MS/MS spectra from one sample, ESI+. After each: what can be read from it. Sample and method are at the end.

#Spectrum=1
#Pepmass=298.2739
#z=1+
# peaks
55.0546 Th, 6 "C4H7+"
57.0702 Th, 6 "C4H9+"
67.0544 Th, 12 "C5H7+"
69.0700 Th, 14 "C5H9+"
71.0856 Th, 5 "C5H11+"
79.0543 Th, 5 "C6H7+"
81.0699 Th, 19 "C6H9+"
83.0855 Th, 10 "C6H11+"
93.0699 Th, 7 "C7H9+"
95.0855 Th, 17 "C7H11+"
97.1012 Th, 7 "C7H13+"
107.0855 Th, 7 "C8H11+"
109.1012 Th, 10 "C8H13+"
119.0855 Th, 4 "C9H11+"
121.1012 Th, 7 "C9H13+"
123.1168 Th, 5 "C9H15+"
133.1012 Th, 4 "C10H13+"
135.0806 Th, 4
135.1169 Th, 6 "C10H15+"
209.1898 Th, 5
225.1638 Th, 7
250.2529 Th, 9 "C17H32N+ (loss of CH4O2)"
256.2636 Th, 4
262.2528 Th, 5 "C18H32N+ (loss of 2 H2O)"
279.2320 Th, 7
280.2322 Th, 7
280.2633 Th, 100 "C18H34NO+ (loss of H2O)"
281.2677 Th, 11
END
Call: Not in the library, but it fragments like SPB 17:1;O2 offset by +12.0000 = +C. 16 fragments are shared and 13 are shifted. Formula C18H35NO2, [M+H]+. The scaffold is a hypothesis. It comes off at 5.9 min.

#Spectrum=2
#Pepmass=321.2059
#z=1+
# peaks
60.0446 Th, 38
61.0480 Th, 8
62.0603 Th, 12
71.0856 Th, 17 "C5H11+"
81.0699 Th, 12 "C6H9+"
93.0699 Th, 9 "C7H9+"
95.0491 Th, 7 "C6H7O+"
95.0856 Th, 11 "C7H11+"
99.0804 Th, 23 "C6H11O+"
107.0855 Th, 8 "C8H11+"
109.0648 Th, 7 "C7H9O+"
109.1011 Th, 7 "C8H13+"
119.0855 Th, 9 "C9H11+"
121.1011 Th, 9 "C9H13+"
137.0597 Th, 9 "C8H9O2+"
141.0546 Th, 7 "C7H9O3+"
147.0804 Th, 12 "C10H11O+"
155.0703 Th, 18 "C8H11O3+"
165.0912 Th, 9 "C10H13O2+"
167.1428 Th, 6 "C11H19O+"
175.0753 Th, 8 "C11H11O2+"
193.0860 Th, 57 "C11H13O3+"
195.1744 Th, 10 "C13H23O+"
223.1327 Th, 10 "C13H19O3+ (loss of C6H10O)"
284.2859 Th, 9
302.2960 Th, 11
303.1955 Th, 8 "C19H27O3+ (loss of H2O)"
321.2058 Th, 100 "C19H29O4+ (precursor)"
END
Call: The ion is C19H29O4+. (p = 0.98). It comes off at 5.9 min.

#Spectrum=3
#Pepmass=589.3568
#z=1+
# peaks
123.0530 Th, 1 "C4H8N2NaO+"
151.0478 Th, 1 "C5H8N2NaO2+"
152.0318 Th, 1 "C5H7NNaO3+"
169.0581 Th, 1 "C5H10N2NaO3+"
197.0899 Th, 1 "C7H14N2NaO3+"
223.0693 Th, 1 "C8H12N2NaO4+"
237.0851 Th, 1 "C9H14N2NaO4+"
264.0956 Th, 1 "C10H15N3NaO4+"
275.1362 Th, 1
280.1261 Th, 1 "C11H19N3NaO4+"
293.1471 Th, 3 "C13H22N2NaO4+"
325.1482 Th, 2 "C12H22N4NaO5+"
330.2400 Th, 3
351.1274 Th, 2 "C13H20N4NaO6+"
357.2505 Th, 1
375.2017 Th, 1
376.1844 Th, 1 "C17H27N3NaO5+"
376.2455 Th, 1
404.1782 Th, 1 "C18H27N3NaO6+"
421.2053 Th, 3 "C18H30N4NaO6+"
442.3033 Th, 2 "C24H41N3NaO3+"
443.2874 Th, 3
461.2985 Th, 15
462.3008 Th, 2
544.3358 Th, 5 "C28H47N3NaO6+ (loss of CH3NO)"
545.3386 Th, 1
572.3303 Th, 2 "C29H47N3NaO7+ (loss of NH3)"
589.3566 Th, 100 "C29H50N4NaO7+ (precursor)"
END
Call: C29H50N4NaO7+; most likely C29H50N4O7 as [M+Na]+. No structure assigned. (p = 0.99). It comes off at 5.9 min.

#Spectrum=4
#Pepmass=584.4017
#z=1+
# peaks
84.0444 Th, 15 "C4H6NO+"
86.0600 Th, 11 "C4H8NO+"
95.0856 Th, 11 "C7H11+"
101.0712 Th, 8 "C4H9N2O+"
103.0866 Th, 34 "C4H11N2O+"
129.0658 Th, 17 "C5H9N2O2+"
130.0500 Th, 21 "C5H8NO3+"
147.0764 Th, 32 "C5H11N2O3+"
156.0655 Th, 9 "C7H10NO3+"
157.0972 Th, 21 "C7H13N2O2+"
177.0883 Th, 12
214.1187 Th, 68 "C9H16N3O3+"
215.1027 Th, 13 "C9H15N2O4+"
232.1292 Th, 90 "C9H18N3O4+"
237.2214 Th, 31 "C16H29O+"
247.2054 Th, 16 "C17H27O+"
265.2162 Th, 100 "C17H29O2+"
266.2199 Th, 11
283.2267 Th, 8 "C17H31O3+"
318.2426 Th, 60 "C20H32NO2+"
319.2461 Th, 8
336.2531 Th, 8 "C20H34NO3+"
354.2646 Th, 12 "C20H36NO4+"
421.3063 Th, 13 "C24H41N2O4+"
437.3009 Th, 13 "C24H41N2O5+"
550.3486 Th, 29
567.3753 Th, 58 "C29H51N4O7+ (loss of NH3)"
568.3784 Th, 10
END
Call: C29H54N5O7+; most likely C29H50N4O7 as [M+NH4]+. No structure assigned. (p = 0.96). It comes off at 5.9 min.

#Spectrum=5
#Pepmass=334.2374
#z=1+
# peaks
95.0856 Th, 8 "C7H11+"
100.0394 Th, 32 "C4H6NO2+"
105.0698 Th, 8 "C8H9+"
109.1012 Th, 9 "C8H13+"
119.0855 Th, 9 "C9H11+"
135.0804 Th, 7 "C9H11O+"
145.1012 Th, 11 "C11H13+"
147.1169 Th, 40 "C11H15+"
155.0856 Th, 10 "C12H11+"
161.1324 Th, 28 "C12H17+"
169.1011 Th, 8 "C13H13+"
171.1169 Th, 23 "C13H15+"
187.1483 Th, 12 "C14H19+"
189.1275 Th, 12 "C13H17O+"
220.1697 Th, 16 "C14H22NO+"
225.1638 Th, 24 "C17H21+"
239.1794 Th, 9 "C18H23+ (loss of C2H9NO3)"
241.1949 Th, 10 "C18H25+ (loss of C2H7NO3)"
243.1744 Th, 88 "C17H23O+ (loss of C3H9NO2)"
244.1722 Th, 11
257.1903 Th, 9 "C18H25O+ (loss of C2H7NO2)"
261.1850 Th, 28 "C17H25O2+ (loss of C3H7NO)"
285.1851 Th, 18 "C19H25O2+ (loss of CH7NO)"
293.0583 Th, 9
298.2167 Th, 8 "C20H28NO+ (loss of 2 H2O)"
316.2270 Th, 100 "C20H30NO2+ (loss of H2O)"
317.2312 Th, 11
334.2381 Th, 24 "C20H32NO3+ (precursor)"
END
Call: The ion is C20H32NO3+. (p = 0.99). It comes off at 5.9 min.

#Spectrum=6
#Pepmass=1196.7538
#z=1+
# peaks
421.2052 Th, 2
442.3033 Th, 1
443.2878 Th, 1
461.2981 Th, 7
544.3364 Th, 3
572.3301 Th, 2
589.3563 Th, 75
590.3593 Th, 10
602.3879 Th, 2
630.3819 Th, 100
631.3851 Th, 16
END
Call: No confident match or formula. It comes off at 5.9 min.

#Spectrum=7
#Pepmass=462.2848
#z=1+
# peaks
95.0855 Th, 6 "C7H11+"
97.0648 Th, 8 "C6H9O+"
100.1121 Th, 19 "C6H14N+"
101.1154 Th, 8
109.0647 Th, 4 "C7H9O+"
109.1012 Th, 5 "C8H13+"
111.0804 Th, 25 "C7H11O+"
119.0855 Th, 11 "C9H11+"
121.1010 Th, 4 "C9H13+"
137.0597 Th, 17 "C8H9O2+"
159.1167 Th, 6 "C12H15+"
170.1175 Th, 59 "C9H16NO2+"
171.1194 Th, 5
182.1176 Th, 7 "C10H16NO2+"
196.0966 Th, 9 "C10H14NO3+"
213.1637 Th, 16 "C16H21+"
214.1073 Th, 100 "C10H16NO4+"
215.1108 Th, 7
229.1605 Th, 7
231.1743 Th, 22 "C16H23O+"
257.1536 Th, 7 "C17H21O2+"
306.1698 Th, 47 "C17H24NO4+"
307.1727 Th, 6
324.1801 Th, 20 "C17H26NO5+"
408.2530 Th, 16 "C26H34NO3+ (loss of 3 H2O)"
426.2635 Th, 18 "C26H36NO4+ (loss of 2 H2O)"
444.2735 Th, 12 "C26H38NO5+ (loss of H2O)"
462.2853 Th, 25 "C26H40NO6+ (precursor)"
END
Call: The ion is C26H40NO6+. (p = 1.00). It comes off at 6.0 min.

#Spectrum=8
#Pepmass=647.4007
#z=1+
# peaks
69.0336 Th, 7 "C4H5O+"
81.0699 Th, 11 "C6H9+"
84.0444 Th, 15 "C4H6NO+"
95.0855 Th, 9 "C7H11+"
101.0710 Th, 11 "C4H9N2O+"
103.0866 Th, 11 "C4H11N2O+"
123.0804 Th, 7 "C8H11O+"
123.1168 Th, 12 "C9H15+"
129.0658 Th, 10 "C5H9N2O2+"
130.0499 Th, 29 "C5H8NO3+"
147.0764 Th, 38 "C5H11N2O3+"
155.0815 Th, 22 "C7H11N2O2+"
164.0705 Th, 13 "C9H10NO2+"
172.1080 Th, 7 "C7H14N3O2+"
179.1066 Th, 21 "C11H15O2+"
185.0921 Th, 8 "C8H13N2O3+"
214.1186 Th, 18 "C9H16N3O3+"
215.1028 Th, 11 "C9H15N2O4+"
232.1291 Th, 100 "C9H18N3O4+"
273.2214 Th, 12 "C19H29O+"
283.1403 Th, 7 "C12H19N4O4+"
345.2420 Th, 7 "C22H33O3+"
388.2841 Th, 7 "C24H38NO3+"
398.2689 Th, 14 "C25H36NO3+"
416.2788 Th, 13 "C25H38NO4+"
629.3872 Th, 13
630.3784 Th, 9
647.3949 Th, 17 "C34H55N4O8+ (precursor)"
END
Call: The ion is C34H55N4O8+. (p = 0.92). It comes off at 6.0 min.

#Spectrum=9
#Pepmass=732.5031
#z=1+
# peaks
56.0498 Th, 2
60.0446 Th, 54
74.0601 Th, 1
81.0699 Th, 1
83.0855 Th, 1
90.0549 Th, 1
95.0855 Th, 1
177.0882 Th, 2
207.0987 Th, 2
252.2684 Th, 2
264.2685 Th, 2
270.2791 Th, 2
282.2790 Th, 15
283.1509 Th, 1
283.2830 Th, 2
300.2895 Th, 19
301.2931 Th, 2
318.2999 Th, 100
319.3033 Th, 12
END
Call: No annotation. It comes off at 6.0 min.

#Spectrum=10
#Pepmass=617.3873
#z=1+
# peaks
151.0476 Th, 1
169.0585 Th, 1
177.0882 Th, 1
223.0687 Th, 1
232.1287 Th, 1
261.1206 Th, 1
279.1314 Th, 3 "C12H20N2NaO4+"
334.1008 Th, 1
335.1963 Th, 1
351.1270 Th, 2 "C13H20N4NaO6+"
358.2712 Th, 5
362.1682 Th, 2 "C16H25N3NaO5+"
385.2824 Th, 1
390.1629 Th, 1
402.2724 Th, 1
403.2923 Th, 1
404.2760 Th, 1
407.1895 Th, 4 "C17H28N4NaO6+"
448.2777 Th, 3 "C22H39N3NaO5+"
470.3351 Th, 3 "C26H45N3NaO3+"
471.3192 Th, 4
489.3295 Th, 21
490.3326 Th, 3
519.3149 Th, 6 "C25H44N4NaO6+ (loss of C6H10O)"
572.3664 Th, 7 "C30H51N3NaO6+ (loss of CH3NO)"
573.3701 Th, 1
600.3621 Th, 3 "C31H51N3NaO7+ (loss of NH3)"
617.3871 Th, 100 "C31H54N4NaO7+ (precursor)"
END
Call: C31H54N4NaO7+; most likely C31H54N4O7 as [M+Na]+. No structure assigned. (p = 0.98). It comes off at 6.0 min.

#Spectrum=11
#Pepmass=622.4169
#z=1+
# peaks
70.0651 Th, 5 "C4H8N+"
72.0808 Th, 38 "C4H10N+"
100.0757 Th, 21 "C5H10NO+"
100.1121 Th, 19 "C6H14N+"
114.0549 Th, 8 "C5H8NO2+"
128.0706 Th, 65 "C6H10NO2+"
157.0973 Th, 5 "C7H13N2O2+"
166.1224 Th, 6 "C10H16NO+"
171.1127 Th, 34 "C8H15N2O2+"
186.1125 Th, 6 "C9H16NO3+"
189.1234 Th, 15 "C8H17N2O3+"
194.1176 Th, 100 "C11H16NO2+"
195.1211 Th, 5
196.1334 Th, 5 "C11H18NO2+"
208.1332 Th, 13 "C12H18NO2+"
212.1281 Th, 13 "C11H18NO3+"
224.1647 Th, 6 "C13H22NO2+"
227.1753 Th, 15 "C12H23N2O2+"
255.1703 Th, 10 "C13H23N2O3+"
283.1651 Th, 9 "C14H23N2O4+"
285.1806 Th, 13 "C14H25N2O4+"
354.2384 Th, 13 "C18H32N3O4+"
368.2539 Th, 19 "C19H34N3O4+"
467.3224 Th, 76 "C24H43N4O5+"
468.3256 Th, 10
495.3174 Th, 72 "C25H43N4O6+"
496.3208 Th, 10
622.4182 Th, 50 "C32H56N5O7+ (precursor)"
END
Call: C32H56N5O7+; most likely C32H55N5O7 as [M+H]+. No structure assigned. Class: Peptidomimetics. (p = 1.00). It comes off at 6.0 min.

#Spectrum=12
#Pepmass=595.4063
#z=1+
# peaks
72.0808 Th, 11 "C4H10N+"
81.0699 Th, 6 "C6H9+"
84.0443 Th, 14 "C4H6NO+"
86.0600 Th, 7 "C4H8NO+"
86.0964 Th, 6 "C5H12N+"
95.0855 Th, 12 "C7H11+"
101.0710 Th, 7 "C4H9N2O+"
103.0866 Th, 22 "C4H11N2O+"
129.0658 Th, 13 "C5H9N2O2+"
130.0499 Th, 20 "C5H8NO3+"
147.0763 Th, 27 "C5H11N2O3+"
151.1481 Th, 8 "C11H19+"
169.1587 Th, 7 "C11H21O+"
183.0766 Th, 9 "C8H11N2O3+"
185.0921 Th, 7 "C8H13N2O3+"
214.1185 Th, 34 "C9H16N3O3+"
215.1028 Th, 10 "C9H15N2O4+"
232.1291 Th, 100 "C9H18N3O4+"
265.2525 Th, 31 "C18H33O+"
293.2472 Th, 31 "C19H33O2+"
310.2738 Th, 13 "C19H36NO2+"
311.2567 Th, 13
336.2894 Th, 29 "C21H38NO2+"
364.2841 Th, 21 "C22H38NO3+"
449.3367 Th, 9 "C26H45N2O4+"
465.3317 Th, 8 "C26H45N2O5+"
578.3809 Th, 10 "C31H52N3O7+ (loss of NH3)"
595.4062 Th, 12 "C31H55N4O7+ (precursor)"
END
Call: C31H55N4O7+; most likely C31H54N4O7 as [M+H]+. No structure assigned. (p = 0.82). It comes off at 6.0 min.

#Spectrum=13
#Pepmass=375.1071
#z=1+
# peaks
100.1120 Th, 8
101.1154 Th, 3
149.0596 Th, 6 "C9H9O2+"
274.0470 Th, 16 "C14H10O6+•"
275.0500 Th, 1
288.0627 Th, 4
289.0704 Th, 100 "C15H13O6+ (loss of C4H6O2)"
290.0738 Th, 10
315.0866 Th, 3
331.0809 Th, 31 "C17H15O7+ (loss of C2H4O)"
332.0844 Th, 3
375.1073 Th, 46 "C19H19O8+ (precursor)"
END
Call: C19H19O8+; most likely C19H18O8 as [M+H]+. No structure assigned. (p = 0.95). It comes off at 6.1 min.

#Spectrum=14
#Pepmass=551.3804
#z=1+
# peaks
69.0336 Th, 8 "C4H5O+"
84.0444 Th, 8 "C4H6NO+"
95.0855 Th, 13 "C7H11+"
101.0710 Th, 7 "C4H9N2O+"
102.0550 Th, 3
103.0866 Th, 5 "C4H11N2O+"
112.0756 Th, 4
129.0658 Th, 5 "C5H9N2O2+"
130.0499 Th, 36 "C5H8NO3+"
147.0764 Th, 48 "C5H11N2O3+"
155.0814 Th, 5 "C7H11N2O2+"
157.0971 Th, 8 "C7H13N2O2+"
183.0764 Th, 30 "C8H11N2O3+"
185.0921 Th, 5 "C8H13N2O3+"
186.0761 Th, 5 "C8H12NO4+"
200.1030 Th, 4
214.1186 Th, 8 "C9H16N3O3+"
215.1026 Th, 7 "C9H15N2O4+"
231.2109 Th, 3
232.1291 Th, 100 "C9H18N3O4+"
233.1324 Th, 5
249.2212 Th, 5 "C17H29O+"
292.2635 Th, 42 "C19H34NO+"
293.2666 Th, 4
320.2581 Th, 13 "C20H34NO2+"
387.3000 Th, 3
405.3109 Th, 7 "C24H41N2O3+"
551.3813 Th, 8 "C29H51N4O6+ (precursor)"
END
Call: C29H51N4O6+; most likely C29H50N4O6 as [M+H]+. No structure assigned. (p = 0.93). It comes off at 6.1 min.

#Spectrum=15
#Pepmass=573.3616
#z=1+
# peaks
123.0528 Th, 3 "C4H8N2NaO+"
126.0526 Th, 1 "C4H9NNaO2+"
151.0478 Th, 2 "C5H8N2NaO2+"
152.0318 Th, 2 "C5H7NNaO3+"
169.0584 Th, 2 "C5H10N2NaO3+"
223.0690 Th, 4 "C8H12N2NaO4+"
232.1290 Th, 1
254.1110 Th, 1
264.0957 Th, 1
306.1059 Th, 3 "C12H17N3NaO5+"
314.2455 Th, 2 "C19H33NNaO+"
334.1006 Th, 3 "C13H17N3NaO6+"
341.2565 Th, 2 "C20H34N2NaO+"
342.2416 Th, 1
351.1272 Th, 14 "C13H20N4NaO6+"
352.1303 Th, 1
359.2659 Th, 1
360.2492 Th, 1
426.3087 Th, 4 "C24H41N3NaO2+"
427.2927 Th, 6
428.2950 Th, 1
445.3035 Th, 26
446.3062 Th, 3
528.3409 Th, 11 "C28H47N3NaO5+ (loss of CH3NO)"
529.3429 Th, 2
556.3351 Th, 5 "C29H47N3NaO6+ (loss of NH3)"
557.3376 Th, 1
573.3618 Th, 100 "C29H50N4NaO6+ (precursor)"
END
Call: C29H50N4NaO6+; most likely C29H50N4O6 as [M+Na]+. No structure assigned. (p = 0.98). It comes off at 6.1 min.

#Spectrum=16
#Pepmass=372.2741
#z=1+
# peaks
57.0702 Th, 11 "C4H9+"
69.0700 Th, 26 "C5H9+"
71.0856 Th, 9 "C5H11+"
81.0699 Th, 29 "C6H9+"
83.0855 Th, 17 "C6H11+"
90.0550 Th, 24 "C3H8NO2+"
95.0855 Th, 49 "C7H11+"
100.1121 Th, 38 "C6H14N+"
107.0856 Th, 12 "C8H11+"
109.1012 Th, 19 "C8H13+"
111.0440 Th, 10 "C6H7O2+"
111.0805 Th, 24 "C7H11O+"
121.1012 Th, 10 "C9H13+"
123.1168 Th, 9 "C9H15+"
128.0706 Th, 66 "C6H10NO2+"
129.0546 Th, 15 "C6H9O3+"
137.1325 Th, 10 "C10H17+"
147.0652 Th, 14 "C6H11O4+"
151.1481 Th, 19 "C11H19+"
156.0655 Th, 28 "C7H10NO3+"
174.0761 Th, 53 "C7H12NO4+"
191.1796 Th, 14 "C14H23+"
219.2108 Th, 19 "C16H27+"
229.1952 Th, 11 "C17H25+"
237.2214 Th, 64 "C16H29O+"
247.2056 Th, 38 "C17H27O+"
265.2163 Th, 100 "C17H29O2+"
266.2198 Th, 11
END
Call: C20H38NO5+; most likely C20H37NO5 as [M+H]+. No structure assigned. (p = 0.87). It comes off at 6.1 min.

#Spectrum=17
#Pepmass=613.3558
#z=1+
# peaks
95.0855 Th, 1 "C7H11+"
100.1121 Th, 5 "C6H14N+"
169.0581 Th, 1 "C5H10N2NaO3+"
197.0901 Th, 1 "C7H14N2NaO3+"
199.1119 Th, 1 "C14H15O+"
223.0690 Th, 1 "C8H12N2NaO4+"
228.1596 Th, 1 "C12H22NO3+"
245.0808 Th, 7
251.1005 Th, 1 "C10H16N2NaO4+"
255.0650 Th, 1
264.0952 Th, 1 "C10H15N3NaO4+"
273.0758 Th, 8
293.1472 Th, 2 "C13H22N2NaO4+"
325.1481 Th, 1 "C12H22N4NaO5+"
351.1276 Th, 2 "C13H20N4NaO6+"
354.2399 Th, 4
375.2003 Th, 2 "C17H28N4NaO4+"
381.2513 Th, 1
400.2442 Th, 1
403.1951 Th, 1 "C18H28N4NaO5+"
421.2052 Th, 4 "C18H30N4NaO6+"
466.3038 Th, 3 "C26H41N3NaO3+"
467.2878 Th, 3
485.2984 Th, 15
486.3024 Th, 2
568.3345 Th, 5 "C30H47N3NaO6+ (loss of CH3NO)"
596.3303 Th, 2 "C31H47N3NaO7+ (loss of NH3)"
613.3561 Th, 100 "C31H50N4NaO7+ (precursor)"
END
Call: The ion is C31H50N4NaO7+. Another ion of the same compound would help confirm this. (p = 0.95). It comes off at 6.1 min.

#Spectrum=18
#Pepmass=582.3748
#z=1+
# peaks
81.0699 Th, 6 "C6H9+"
95.0855 Th, 10 "C7H11+"
98.0600 Th, 9 "C5H8NO+"
112.0757 Th, 10 "C6H10NO+"
116.0706 Th, 21 "C5H10NO2+"
140.1069 Th, 7 "C8H14NO+"
144.0655 Th, 17 "C6H10NO3+"
157.0971 Th, 25 "C7H13N2O2+"
162.0760 Th, 41 "C6H12NO4+"
184.0968 Th, 6 "C9H14NO3+"
200.0918 Th, 8 "C9H14NO4+"
201.1234 Th, 23 "C9H17N2O3+"
229.1182 Th, 15 "C10H17N2O4+"
237.2212 Th, 21 "C16H29O+"
241.1185 Th, 6 "C11H17N2O4+"
247.1287 Th, 100 "C10H19N2O5+"
247.2049 Th, 10 "C17H27O+"
253.1546 Th, 13 "C13H21N2O3+"
265.2161 Th, 55 "C17H29O2+"
283.2266 Th, 9 "C17H31O3+"
290.2477 Th, 6 "C19H32NO+"
318.1659 Th, 6 "C13H24N3O6+"
318.2424 Th, 28 "C20H32NO2+"
326.2688 Th, 8 "C19H36NO3+"
336.2530 Th, 8 "C20H34NO3+"
421.3057 Th, 15 "C24H41N2O4+"
439.3163 Th, 22 "C24H43N2O5+"
582.3746 Th, 10 "C30H52N3O8+ (precursor)"
END
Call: C30H52N3O8+; most likely C30H51N3O8 as [M+H]+. No structure assigned. Class: Peptidomimetics. (p = 0.97). It comes off at 6.2 min.

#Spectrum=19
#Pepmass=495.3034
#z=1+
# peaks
95.0856 Th, 1
100.1121 Th, 6 "C6H14N+"
141.0523 Th, 14 "C5H10NaO3+"
177.0884 Th, 3
178.0833 Th, 2
198.1125 Th, 2
200.1647 Th, 3
207.0989 Th, 2
228.1595 Th, 2
236.1493 Th, 6 "C10H22NO5+"
250.1415 Th, 8 "C12H21NNaO3+"
267.1384 Th, 1
268.1523 Th, 7 "C12H23NNaO4+"
309.1482 Th, 1
368.2041 Th, 100 "C17H31NNaO6+"
369.2073 Th, 10
382.2202 Th, 2
454.2594 Th, 2
495.3055 Th, 45 "C24H44N2NaO7+ (precursor)"
END
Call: C24H44N2NaO7+; most likely C24H44N2O7 as [M+Na]+. No structure assigned. Class: Peptidomimetics. (p = 0.98). It comes off at 6.2 min.

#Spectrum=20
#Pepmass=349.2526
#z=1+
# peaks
81.0699 Th, 3 "C6H9+"
93.0698 Th, 2 "C7H9+"
95.0855 Th, 7 "C7H11+"
107.0855 Th, 4 "C8H11+"
109.1011 Th, 3 "C8H13+"
119.0855 Th, 2 "C9H11+"
121.1011 Th, 2 "C9H13+"
123.1167 Th, 2 "C9H15+"
135.1167 Th, 3 "C10H15+"
149.1324 Th, 2 "C11H17+"
157.1011 Th, 3 "C12H13+"
161.1323 Th, 2 "C12H17+"
163.1480 Th, 3 "C12H19+"
171.1167 Th, 2 "C13H15+"
185.1324 Th, 8 "C14H17+"
189.0910 Th, 2
189.1637 Th, 3 "C14H21+"
199.1117 Th, 2 "C14H15O+"
199.1481 Th, 2 "C15H19+"
211.1480 Th, 2 "C16H19+"
213.1273 Th, 14 "C15H17O+"
253.1585 Th, 2 "C18H21O+ (loss of C7H12)"
255.1741 Th, 3 "C18H23O+ (loss of C7H10)"
293.2260 Th, 2 "C22H29+ (loss of C3H4O)"
307.2052 Th, 2 "C22H27O+ (loss of C3H6)"
321.2570 Th, 14 "C24H33+ (loss of CO)"
322.2608 Th, 2
349.2521 Th, 100 "C25H33O+ (precursor)"
END
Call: The ion is C25H33O+. (p = 0.93). It comes off at 6.2 min.

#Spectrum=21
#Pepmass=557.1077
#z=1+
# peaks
231.0288 Th, 3 "C12H7O5+"
257.0811 Th, 1
261.0394 Th, 3 "C13H9O6+"
285.0749 Th, 2 "C16H13O5+"
286.0818 Th, 2
454.0643 Th, 1
469.0918 Th, 5 "C27H17O8+ (loss of C3H4O3)"
470.0985 Th, 7 "C27H18O8+•"
480.0818 Th, 1
481.0941 Th, 2
482.0604 Th, 2
483.1067 Th, 1
496.0786 Th, 29 "C28H16O9+•"
497.0845 Th, 11
498.0935 Th, 4
499.0681 Th, 1
508.0776 Th, 2
510.0547 Th, 12
511.0665 Th, 7 "C28H15O10+ (loss of C2H6O)"
513.1178 Th, 13 "C29H21O9+ (loss of CO2)"
514.1255 Th, 2
524.0737 Th, 11 "C29H16O10+•"
525.0813 Th, 44 "C29H17O10+ (loss of CH4O)"
526.0886 Th, 37 "C29H18O10+•"
527.0934 Th, 6
539.0972 Th, 46 "C30H19O10+ (loss of H2O)"
540.1005 Th, 9
557.1071 Th, 100 "C30H21O11+ (precursor)"
END
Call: Ion formula probably C30H21O11+. (p = 0.85). It comes off at 6.2 min.

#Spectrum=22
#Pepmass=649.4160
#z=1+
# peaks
69.0343 Th, 9 "C4H5O+"
69.0700 Th, 9 "C5H9+"
81.0700 Th, 10 "C6H9+"
95.0856 Th, 19 "C7H11+"
100.0393 Th, 11 "C4H6NO2+"
107.0855 Th, 7 "C8H11+"
109.1012 Th, 8 "C8H13+"
121.1013 Th, 7 "C9H13+"
123.0805 Th, 10 "C8H11O+"
146.0449 Th, 16 "C5H8NO4+"
156.0655 Th, 8 "C7H10NO3+"
163.0714 Th, 18 "C5H11N2O4+"
183.0765 Th, 11 "C8H11N2O3+"
195.0766 Th, 8 "C9H11N2O3+"
201.0871 Th, 73 "C8H13N2O4+"
207.1746 Th, 7 "C14H23O+"
213.0872 Th, 21 "C9H13N2O4+"
230.1137 Th, 50 "C9H16N3O4+"
248.1242 Th, 59 "C9H18N3O5+"
275.2371 Th, 100 "C19H31O+"
276.2405 Th, 15
303.2684 Th, 11 "C21H35O+"
331.2631 Th, 29 "C22H35O2+"
374.3053 Th, 27 "C24H40NO2+"
402.3003 Th, 19 "C25H40NO3+"
631.4056 Th, 23 "C34H55N4O7+ (loss of H2O)"
632.3949 Th, 11
649.4216 Th, 11 "C34H57N4O8+ (precursor)"
END
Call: C34H57N4O8+; most likely C34H56N4O8 as [M+H]+. No structure assigned. (p = 0.95). It comes off at 6.3 min.

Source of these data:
Species: Alternaria
Acquired on: Q Exactive
Time: 3 weeks
Extract: ethyl acetate
Material: fungal culture extract
Method: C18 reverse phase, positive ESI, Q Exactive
Data set: Chemical and Genetic Fungal Diversity
